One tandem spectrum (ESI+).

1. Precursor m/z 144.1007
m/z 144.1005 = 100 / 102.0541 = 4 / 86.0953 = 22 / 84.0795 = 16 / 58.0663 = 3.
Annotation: Composition C7H14NO2+; not identified further. Estimated probability 0.99. tR 0.3 min.

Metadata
Species: Homo sapiens
MS platform: impact
Material: feces
Clinical group: ulcerative colitis
Treatment: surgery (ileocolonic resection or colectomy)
Dataset: SEED Grants - IBD Fecal
